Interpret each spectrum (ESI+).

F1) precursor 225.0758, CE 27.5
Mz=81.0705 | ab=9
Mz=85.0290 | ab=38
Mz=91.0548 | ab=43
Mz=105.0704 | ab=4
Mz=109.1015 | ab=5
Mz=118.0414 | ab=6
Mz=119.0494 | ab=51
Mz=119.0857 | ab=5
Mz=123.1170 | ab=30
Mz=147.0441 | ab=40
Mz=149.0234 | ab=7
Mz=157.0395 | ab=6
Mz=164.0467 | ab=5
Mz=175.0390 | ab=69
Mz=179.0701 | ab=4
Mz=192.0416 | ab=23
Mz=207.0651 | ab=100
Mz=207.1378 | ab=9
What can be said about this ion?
[M+H]+ of C11H12O5. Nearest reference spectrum Sinapic acid, c1c(C=CC(=O)O)cc(OC)c(O)c1OC; the fit is partial, so an isomer is as likely. (Phenylpropanoids and polyketides > Cinnamic acids and derivatives). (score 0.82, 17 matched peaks).
Assigned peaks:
  91.0548 C7H7+
  119.0494 C8H7O+
  147.0441 C9H7O2+ (loss of C2H6O3)
  149.0234 C8H5O3+ (loss of C3H8O2)
  175.0390 C10H7O3+ (loss of CH6O2)
  179.0701 C10H11O3+ (loss of CH2O2)
  192.0416 C10H8O4+•
  207.0651 C11H11O4+ (loss of H2O)

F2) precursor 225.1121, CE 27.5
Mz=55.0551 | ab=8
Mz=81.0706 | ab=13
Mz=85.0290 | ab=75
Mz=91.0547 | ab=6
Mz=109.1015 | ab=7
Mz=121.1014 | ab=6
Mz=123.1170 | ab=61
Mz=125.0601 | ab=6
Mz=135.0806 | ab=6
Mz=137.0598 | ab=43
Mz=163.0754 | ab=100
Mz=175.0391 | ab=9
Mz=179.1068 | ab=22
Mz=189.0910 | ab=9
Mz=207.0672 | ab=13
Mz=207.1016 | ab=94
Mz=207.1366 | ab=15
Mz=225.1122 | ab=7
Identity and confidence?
Likely formula C12H16O4 ([M+H]+, ion C12H17O4+).
Assigned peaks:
  55.0551 C4H7+
  81.0706 C6H9+
  85.0290 C4H5O2+
  91.0547 C7H7+
  109.1015 C8H13+
  121.1014 C9H13+
  123.1170 C9H15+
  125.0601 C7H9O2+
  135.0806 C9H11O+ (loss of C3H6O3)
  137.0598 C8H9O2+ (loss of C4H8O2)
  163.0754 C10H11O2+ (loss of C2H6O2)
  179.1068 C11H15O2+ (loss of CH2O2)
  189.0910 C12H13O2+ (loss of 2 H2O)
  207.1016 C12H15O3+ (loss of H2O)
  225.1122 C12H17O4+ precursor

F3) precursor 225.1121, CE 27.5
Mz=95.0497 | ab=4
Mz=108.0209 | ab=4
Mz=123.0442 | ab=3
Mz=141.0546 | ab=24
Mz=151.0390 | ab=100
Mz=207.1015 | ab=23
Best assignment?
Likely formula C12H16O4 ([M+H]+, ion C12H17O4+). Class: Organooxygen compounds.
Assigned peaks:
  95.0497 C6H7O+
  141.0546 C7H9O3+ (loss of C5H8O)
  151.0390 C8H7O3+ (loss of C4H10O)
  207.1015 C12H15O3+ (loss of H2O)
Possible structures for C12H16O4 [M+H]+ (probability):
  0.21 COc1cc(O)cc(C(=O)CCC(C)O)c1 (in silico)
  0.79 something else

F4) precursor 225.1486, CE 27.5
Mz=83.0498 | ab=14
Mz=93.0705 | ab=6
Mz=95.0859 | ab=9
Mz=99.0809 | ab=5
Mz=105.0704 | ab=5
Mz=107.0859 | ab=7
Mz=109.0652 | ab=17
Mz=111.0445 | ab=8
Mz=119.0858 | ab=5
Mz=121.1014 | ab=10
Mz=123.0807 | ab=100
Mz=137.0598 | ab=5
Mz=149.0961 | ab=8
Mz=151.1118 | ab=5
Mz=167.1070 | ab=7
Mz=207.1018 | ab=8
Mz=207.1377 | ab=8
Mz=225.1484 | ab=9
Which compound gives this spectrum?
Likely formula C13H20O3 ([M+H]+, ion C13H21O3+).
Assigned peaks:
  83.0498 C5H7O+
  93.0705 C7H9+
  95.0859 C7H11+
  99.0809 C6H11O+
  105.0704 C8H9+
  107.0859 C8H11+
  109.0652 C7H9O+
  111.0445 C6H7O2+
  119.0858 C9H11+
  121.1014 C9H13+
  123.0807 C8H11O+
  137.0598 C8H9O2+ (loss of C5H12O)
  149.0961 C10H13O+ (loss of C3H8O2)
  151.1118 C10H15O+ (loss of C3H6O2)
  167.1070 C10H15O2+ (loss of C3H6O)
  207.1377 C13H19O2+ (loss of H2O)
  225.1484 C13H21O3+ precursor

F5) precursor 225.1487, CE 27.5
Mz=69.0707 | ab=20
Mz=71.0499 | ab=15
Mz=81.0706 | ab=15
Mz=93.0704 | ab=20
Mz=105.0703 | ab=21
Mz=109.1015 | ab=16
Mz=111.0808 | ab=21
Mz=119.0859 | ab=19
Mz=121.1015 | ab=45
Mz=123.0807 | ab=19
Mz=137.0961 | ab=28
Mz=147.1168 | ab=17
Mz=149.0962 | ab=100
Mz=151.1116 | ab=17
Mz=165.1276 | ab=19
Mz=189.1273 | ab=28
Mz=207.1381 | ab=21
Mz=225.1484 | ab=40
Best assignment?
Likely formula C13H20O3 ([M+H]+, ion C13H21O3+).
Assigned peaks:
  69.0707 C5H9+
  71.0499 C4H7O+
  81.0706 C6H9+
  93.0704 C7H9+
  105.0703 C8H9+
  109.1015 C8H13+
  111.0808 C7H11O+
  119.0859 C9H11+
  121.1015 C9H13+
  123.0807 C8H11O+
  137.0961 C9H13O+ (loss of C4H8O2)
  147.1168 C11H15+ (loss of C2H6O3)
  149.0962 C10H13O+ (loss of C3H8O2)
  151.1116 C10H15O+ (loss of C3H6O2)
  165.1276 C11H17O+ (loss of C2H4O2)
  189.1273 C13H17O+ (loss of 2 H2O)
  207.1381 C13H19O2+ (loss of H2O)
  225.1484 C13H21O3+ precursor

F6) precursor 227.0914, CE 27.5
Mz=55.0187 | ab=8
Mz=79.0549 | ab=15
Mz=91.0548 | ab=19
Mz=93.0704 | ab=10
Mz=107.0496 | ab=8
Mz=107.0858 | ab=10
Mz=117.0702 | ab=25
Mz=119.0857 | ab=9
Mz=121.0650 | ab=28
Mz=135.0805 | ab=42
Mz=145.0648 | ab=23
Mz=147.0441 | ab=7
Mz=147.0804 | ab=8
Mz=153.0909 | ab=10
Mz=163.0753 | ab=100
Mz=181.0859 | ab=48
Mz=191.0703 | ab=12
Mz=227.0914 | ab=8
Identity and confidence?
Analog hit: a known compound | CC1C(=O)OC2C1CCC1(C)C(=O)C(=O)C(O)C(C)C21 | [M+H]+ | delta -54.0470 | -C4H6. That gives C11H14O5 ([M+H]+). Treat the relationship as a lead only.
Assigned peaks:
  55.0187 C3H3O+
  79.0549 C6H7+
  91.0548 C7H7+
  93.0704 C7H9+
  107.0496 C7H7O+
  107.0858 C8H11+
  117.0702 C9H9+
  119.0857 C9H11+
  121.0650 C8H9O+
  135.0805 C9H11O+ (loss of C2H4O4)
  145.0648 C10H9O+ (loss of CH6O4)
  147.0804 C10H11O+ (loss of CH4O4)
  153.0909 C9H13O2+ (loss of C2H2O3)
  163.0753 C10H11O2+ (loss of CH2O2 + H2O)
  181.0859 C10H13O3+ (loss of CH2O2)
  191.0703 C11H11O3+ (loss of 2 H2O)
  227.0914 C11H15O5+ precursor

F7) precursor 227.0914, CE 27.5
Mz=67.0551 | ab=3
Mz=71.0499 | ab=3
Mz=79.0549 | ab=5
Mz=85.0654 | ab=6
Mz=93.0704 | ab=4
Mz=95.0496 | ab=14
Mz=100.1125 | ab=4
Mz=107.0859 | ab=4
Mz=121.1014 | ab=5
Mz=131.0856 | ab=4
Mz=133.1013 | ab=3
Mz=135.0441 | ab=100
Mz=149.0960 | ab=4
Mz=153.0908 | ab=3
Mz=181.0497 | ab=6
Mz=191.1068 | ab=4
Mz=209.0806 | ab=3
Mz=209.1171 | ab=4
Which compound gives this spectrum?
Likely formula C11H14O5 ([M+H]+, ion C11H15O5+). Class: Benzene and substituted derivatives.
Assigned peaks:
  79.0549 C6H7+
  85.0654 C5H9O+
  93.0704 C7H9+
  95.0496 C6H7O+
  121.1014 C9H13+
  135.0441 C8H7O2+ (loss of C3H8O3)
  181.0497 C9H9O4+ (loss of C2H6O)

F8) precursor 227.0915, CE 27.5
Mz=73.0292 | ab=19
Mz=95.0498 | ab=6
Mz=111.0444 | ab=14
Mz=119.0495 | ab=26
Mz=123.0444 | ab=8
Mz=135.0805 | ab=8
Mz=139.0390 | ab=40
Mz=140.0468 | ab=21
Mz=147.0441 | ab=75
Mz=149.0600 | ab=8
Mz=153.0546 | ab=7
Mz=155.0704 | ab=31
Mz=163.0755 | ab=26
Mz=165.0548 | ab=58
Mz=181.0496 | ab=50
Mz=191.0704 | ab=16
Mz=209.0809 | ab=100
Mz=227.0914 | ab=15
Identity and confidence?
Likely formula C11H14O5 ([M+H]+, ion C11H15O5+).
Assigned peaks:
  73.0292 C3H5O2+
  95.0498 C6H7O+
  111.0444 C6H7O2+
  119.0495 C8H7O+
  123.0444 C7H7O2+
  135.0805 C9H11O+ (loss of C2H4O4)
  139.0390 C7H7O3+ (loss of C4H8O2)
  140.0468 C7H8O3+•
  147.0441 C9H7O2+ (loss of C2H8O3)
  149.0600 C9H9O2+ (loss of C2H6O3)
  153.0546 C8H9O3+ (loss of C3H6O2)
  155.0704 C8H11O3+ (loss of C3H4O2)
  163.0755 C10H11O2+ (loss of CH2O2 + H2O)
  165.0548 C9H9O3+ (loss of C2H6O2)
  181.0496 C9H9O4+ (loss of C2H6O)
  191.0704 C11H11O3+ (loss of 2 H2O)
  209.0809 C11H13O4+ (loss of H2O)
  227.0914 C11H15O5+ precursor

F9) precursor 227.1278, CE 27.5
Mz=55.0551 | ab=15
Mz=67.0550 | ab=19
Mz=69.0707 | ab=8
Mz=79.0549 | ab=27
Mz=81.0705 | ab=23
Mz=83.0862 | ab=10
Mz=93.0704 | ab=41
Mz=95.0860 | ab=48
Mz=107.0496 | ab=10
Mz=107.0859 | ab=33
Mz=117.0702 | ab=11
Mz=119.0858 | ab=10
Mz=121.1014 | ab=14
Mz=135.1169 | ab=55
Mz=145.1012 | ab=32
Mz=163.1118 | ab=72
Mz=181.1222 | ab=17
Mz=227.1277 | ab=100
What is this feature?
Likely formula C12H18O4 ([M+H]+, ion C12H19O4+).
Assigned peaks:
  55.0551 C4H7+
  67.0550 C5H7+
  69.0707 C5H9+
  79.0549 C6H7+
  81.0705 C6H9+
  83.0862 C6H11+
  93.0704 C7H9+
  95.0860 C7H11+
  107.0496 C7H7O+
  107.0859 C8H11+
  117.0702 C9H9+
  119.0858 C9H11+
  121.1014 C9H13+
  135.1169 C10H15+ (loss of C2H4O4)
  145.1012 C11H13+ (loss of CH6O4)
  163.1118 C11H15O+ (loss of CH2O2 + H2O)
  181.1222 C11H17O2+ (loss of CH2O2)
  227.1277 C12H19O4+ precursor

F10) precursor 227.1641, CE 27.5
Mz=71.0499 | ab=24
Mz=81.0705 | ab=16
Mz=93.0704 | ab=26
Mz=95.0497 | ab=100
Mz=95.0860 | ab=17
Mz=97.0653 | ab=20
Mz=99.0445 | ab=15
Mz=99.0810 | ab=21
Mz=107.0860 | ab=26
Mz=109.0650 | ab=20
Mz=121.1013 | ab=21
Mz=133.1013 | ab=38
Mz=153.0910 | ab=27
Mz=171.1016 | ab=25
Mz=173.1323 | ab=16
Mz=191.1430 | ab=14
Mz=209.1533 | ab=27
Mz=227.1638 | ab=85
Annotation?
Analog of Walleminone (C=C1CC(O)C(O)C(C)C(=O)CC2C1CC2(C)C); mass difference -26.0157, -C2H2. So [M+H]+ of C13H22O3. The scaffold is a hypothesis.
Assigned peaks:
  71.0499 C4H7O+
  81.0705 C6H9+
  93.0704 C7H9+
  95.0497 C6H7O+
  95.0860 C7H11+
  97.0653 C6H9O+
  99.0445 C5H7O2+
  99.0810 C6H11O+
  107.0860 C8H11+
  109.0650 C7H9O+
  121.1013 C9H13+
  133.1013 C10H13+ (loss of C3H10O3)
  153.0910 C9H13O2+ (loss of C4H10O)
  171.1016 C9H15O3+ (loss of C4H8)
  191.1430 C13H19O+ (loss of 2 H2O)
  209.1533 C13H21O2+ (loss of H2O)
  227.1638 C13H23O3+ precursor

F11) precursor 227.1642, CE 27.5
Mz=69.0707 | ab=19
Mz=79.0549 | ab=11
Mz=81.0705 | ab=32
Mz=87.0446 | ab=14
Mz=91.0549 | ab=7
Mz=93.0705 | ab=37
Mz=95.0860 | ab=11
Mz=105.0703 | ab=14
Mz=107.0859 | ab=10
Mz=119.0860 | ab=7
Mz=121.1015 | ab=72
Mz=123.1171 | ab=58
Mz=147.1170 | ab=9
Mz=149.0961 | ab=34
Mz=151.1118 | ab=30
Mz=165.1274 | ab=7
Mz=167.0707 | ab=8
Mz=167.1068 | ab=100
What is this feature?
Likely formula C13H22O3 ([M+H]+, ion C13H23O3+).
Assigned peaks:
  69.0707 C5H9+
  79.0549 C6H7+
  81.0705 C6H9+
  87.0446 C4H7O2+
  91.0549 C7H7+
  93.0705 C7H9+
  95.0860 C7H11+
  105.0703 C8H9+
  107.0859 C8H11+
  119.0860 C9H11+
  121.1015 C9H13+
  123.1171 C9H15+
  147.1170 C11H15+ (loss of C2H8O3)
  149.0961 C10H13O+ (loss of C3H10O2)
  151.1118 C10H15O+ (loss of C3H8O2)
  165.1274 C11H17O+ (loss of C2H6O2)
  167.1068 C10H15O2+ (loss of C3H8O)

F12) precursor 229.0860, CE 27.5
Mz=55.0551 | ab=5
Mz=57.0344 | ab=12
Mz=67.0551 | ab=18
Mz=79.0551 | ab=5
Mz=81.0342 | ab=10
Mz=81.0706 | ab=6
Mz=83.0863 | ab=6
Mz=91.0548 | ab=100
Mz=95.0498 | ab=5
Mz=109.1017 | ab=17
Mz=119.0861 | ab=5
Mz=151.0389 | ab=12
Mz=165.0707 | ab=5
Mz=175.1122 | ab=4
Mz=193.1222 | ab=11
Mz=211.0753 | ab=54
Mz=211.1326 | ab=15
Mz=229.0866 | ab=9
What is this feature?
Likely formula C14H12O3 ([M+H]+, ion C14H13O3+). Class: Benzene and substituted derivatives.
Assigned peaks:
  55.0551 C4H7+
  57.0344 C3H5O+
  67.0551 C5H7+
  79.0551 C6H7+
  81.0342 C5H5O+
  81.0706 C6H9+
  91.0548 C7H7+
  95.0498 C6H7O+
  151.0389 C8H7O3+ (loss of C6H6)
  165.0707 C13H9+ (loss of CH2O2 + H2O)
  211.0753 C14H11O2+ (loss of H2O)
  229.0866 C14H13O3+ precursor
Possible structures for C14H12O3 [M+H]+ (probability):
  0.38 5-benzyl-2-hydroxybenzoic acid, O=C(O)c1cc(Cc2ccccc2)ccc1O
  0.62 something else

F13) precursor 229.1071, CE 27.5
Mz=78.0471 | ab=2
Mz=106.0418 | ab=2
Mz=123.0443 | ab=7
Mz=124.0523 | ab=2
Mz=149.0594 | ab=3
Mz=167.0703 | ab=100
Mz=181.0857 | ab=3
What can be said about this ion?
Likely formula C11H16O5 ([M+H]+, ion C11H17O5+). Class: Phenols.
Assigned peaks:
  123.0443 C7H7O2+
  167.0703 C9H11O3+ (loss of C2H6O2)
Possible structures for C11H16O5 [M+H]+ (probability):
  0.49 3-(4-hydroxy-3,5-dimethoxyphenyl)propane-1,2-diol, COc1cc(CC(O)CO)cc(OC)c1O
  0.51 something else

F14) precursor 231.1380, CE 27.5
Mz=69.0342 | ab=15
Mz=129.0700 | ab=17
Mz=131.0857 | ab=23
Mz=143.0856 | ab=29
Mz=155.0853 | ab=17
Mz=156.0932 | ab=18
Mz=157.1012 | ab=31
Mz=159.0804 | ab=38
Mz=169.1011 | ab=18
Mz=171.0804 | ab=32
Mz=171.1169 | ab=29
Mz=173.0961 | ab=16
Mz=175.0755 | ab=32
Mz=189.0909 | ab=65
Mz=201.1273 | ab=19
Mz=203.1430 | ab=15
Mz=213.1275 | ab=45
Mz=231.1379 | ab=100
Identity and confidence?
Ion formula C15H19O2+; adduct and structure open.
Assigned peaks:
  69.0342 C4H5O+
  129.0700 C10H9+
  131.0857 C10H11+
  143.0856 C11H11+ (loss of C4H8O2)
  155.0853 C12H11+ (loss of C3H8O2)
  156.0932 C12H12+•
  157.1012 C12H13+ (loss of C3H6O2)
  159.0804 C11H11O+ (loss of C4H8O)
  169.1011 C13H13+ (loss of C2H6O2)
  171.0804 C12H11O+ (loss of C3H8O)
  171.1169 C13H15+ (loss of C2H4O2)
  173.0961 C12H13O+ (loss of C3H6O)
  175.0755 C11H11O2+ (loss of C4H8)
  189.0909 C12H13O2+ (loss of C3H6)
  201.1273 C14H17O+ (loss of CH2O)
  203.1430 C14H19O+ (loss of CO)
  213.1275 C15H17O+ (loss of H2O)
  231.1379 C15H19O2+ precursor

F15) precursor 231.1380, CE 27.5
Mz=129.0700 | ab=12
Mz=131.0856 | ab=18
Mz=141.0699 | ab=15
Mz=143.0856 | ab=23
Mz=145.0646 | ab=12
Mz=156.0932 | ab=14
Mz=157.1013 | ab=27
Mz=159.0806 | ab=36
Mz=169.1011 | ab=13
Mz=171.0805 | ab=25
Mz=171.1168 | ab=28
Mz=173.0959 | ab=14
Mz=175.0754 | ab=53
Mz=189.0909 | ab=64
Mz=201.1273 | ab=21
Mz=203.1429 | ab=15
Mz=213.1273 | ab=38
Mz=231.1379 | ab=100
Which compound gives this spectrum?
Ion formula C15H19O2+; adduct and structure open.
Assigned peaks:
  129.0700 C10H9+
  131.0856 C10H11+
  141.0699 C11H9+ (loss of C4H10O2)
  143.0856 C11H11+ (loss of C4H8O2)
  145.0646 C10H9O+ (loss of C5H10O)
  156.0932 C12H12+•
  157.1013 C12H13+ (loss of C3H6O2)
  159.0806 C11H11O+ (loss of C4H8O)
  169.1011 C13H13+ (loss of C2H6O2)
  171.0805 C12H11O+ (loss of C3H8O)
  171.1168 C13H15+ (loss of C2H4O2)
  173.0959 C12H13O+ (loss of C3H6O)
  175.0754 C11H11O2+ (loss of C4H8)
  189.0909 C12H13O2+ (loss of C3H6)
  201.1273 C14H17O+ (loss of CH2O)
  203.1429 C14H19O+ (loss of CO)
  213.1273 C15H17O+ (loss of H2O)
  231.1379 C15H19O2+ precursor

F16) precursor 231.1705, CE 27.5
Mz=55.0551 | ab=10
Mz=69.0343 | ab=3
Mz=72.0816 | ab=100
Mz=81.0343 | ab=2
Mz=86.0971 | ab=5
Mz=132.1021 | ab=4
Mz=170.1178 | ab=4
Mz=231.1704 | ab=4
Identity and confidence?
Likely formula C11H22N2O3 ([M+H]+, ion C11H23N2O3+). Class: Carboxylic acids and derivatives.
Assigned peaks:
  55.0551 C4H7+
  72.0816 C4H10N+
  86.0971 C5H12N+
  132.1021 C6H14NO2+ (loss of C5H9NO)
  231.1704 C11H23N2O3+ precursor
Possible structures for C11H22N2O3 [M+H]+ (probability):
  0.08 Valylleucine, CC(C)CC(NC(=O)C(N)C(C)C)C(=O)O
  0.05 ValylIsoleucine, CCC(C)C(NC(=O)C(N)C(C)C)C(=O)O
  0.87 something else

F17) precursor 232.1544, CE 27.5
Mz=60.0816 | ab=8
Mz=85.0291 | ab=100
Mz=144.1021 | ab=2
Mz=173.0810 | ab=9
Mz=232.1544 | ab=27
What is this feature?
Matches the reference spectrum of CAR 4:0: C11H22NO4, ion [M]+. Branching and the place of the chain on the backbone are not determined. (acylcarnitine). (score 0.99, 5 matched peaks).
Assigned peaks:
  60.0816 C3H10N+
  85.0291 C4H5O2+
  144.1021 C7H14NO2+ (loss of C4H8O2)
  173.0810 C8H13O4+ (loss of C3H9N)
  232.1544 C11H22NO4+ precursor

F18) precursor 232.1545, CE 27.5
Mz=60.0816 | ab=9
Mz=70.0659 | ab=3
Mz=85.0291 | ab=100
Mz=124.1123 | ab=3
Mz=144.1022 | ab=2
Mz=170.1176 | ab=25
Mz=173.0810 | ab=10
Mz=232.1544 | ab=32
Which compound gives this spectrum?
CAR 4:0, C11H22NO4, [M]+ (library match). Branching and the place of the chain on the backbone are not determined. Class: acylcarnitine. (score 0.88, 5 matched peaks).
Assigned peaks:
  60.0816 C3H10N+
  85.0291 C4H5O2+
  144.1022 C7H14NO2+ (loss of C4H8O2)
  173.0810 C8H13O4+ (loss of C3H9N)
  232.1544 C11H22NO4+ precursor

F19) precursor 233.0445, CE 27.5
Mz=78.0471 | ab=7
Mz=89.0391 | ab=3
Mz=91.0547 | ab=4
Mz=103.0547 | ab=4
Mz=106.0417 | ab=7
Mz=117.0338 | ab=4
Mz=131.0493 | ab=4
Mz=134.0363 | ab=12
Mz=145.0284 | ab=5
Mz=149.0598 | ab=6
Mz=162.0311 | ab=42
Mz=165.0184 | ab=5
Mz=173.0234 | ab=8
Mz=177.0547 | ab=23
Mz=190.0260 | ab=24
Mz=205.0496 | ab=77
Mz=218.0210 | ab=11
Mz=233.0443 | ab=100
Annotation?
Ion formula C12H9O5+; adduct and structure open.
Assigned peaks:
  89.0391 C7H5+
  103.0547 C8H7+
  117.0338 C8H5O+
  131.0493 C9H7O+
  134.0363 C8H6O2+•
  145.0284 C9H5O2+ (loss of C3H4O3)
  149.0598 C9H9O2+ (loss of C3O3)
  162.0311 C9H6O3+•
  165.0184 C8H5O4+ (loss of C4H4O)
  177.0547 C10H9O3+ (loss of C2O2)
  190.0260 C10H6O4+•
  205.0496 C11H9O4+ (loss of CO)
  218.0210 C11H6O5+•
  233.0443 C12H9O5+ precursor

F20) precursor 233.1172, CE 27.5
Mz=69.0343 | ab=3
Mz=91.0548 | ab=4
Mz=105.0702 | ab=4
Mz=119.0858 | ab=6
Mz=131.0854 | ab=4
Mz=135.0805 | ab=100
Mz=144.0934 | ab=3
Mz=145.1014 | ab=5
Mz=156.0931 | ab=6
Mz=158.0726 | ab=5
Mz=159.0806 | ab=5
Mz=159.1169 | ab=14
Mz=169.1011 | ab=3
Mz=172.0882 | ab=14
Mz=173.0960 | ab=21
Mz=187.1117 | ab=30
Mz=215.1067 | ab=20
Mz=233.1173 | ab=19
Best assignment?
Ion formula C14H17O3+; adduct and structure open.
Assigned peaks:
  105.0702 C8H9+
  119.0858 C9H11+
  131.0854 C10H11+
  135.0805 C9H11O+ (loss of C5H6O2)
  145.1014 C11H13+ (loss of C3H4O3)
  159.0806 C11H11O+ (loss of C3H6O2)
  159.1169 C12H15+ (loss of C2H2O3)
  172.0882 C12H12O+•
  173.0960 C12H13O+ (loss of C2H4O2)
  187.1117 C13H15O+ (loss of CH2O2)
  215.1067 C14H15O2+ (loss of H2O)
  233.1173 C14H17O3+ precursor

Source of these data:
Species named by the depositors: Ardisia japonica
Acquired on: Q Exactive
Dataset: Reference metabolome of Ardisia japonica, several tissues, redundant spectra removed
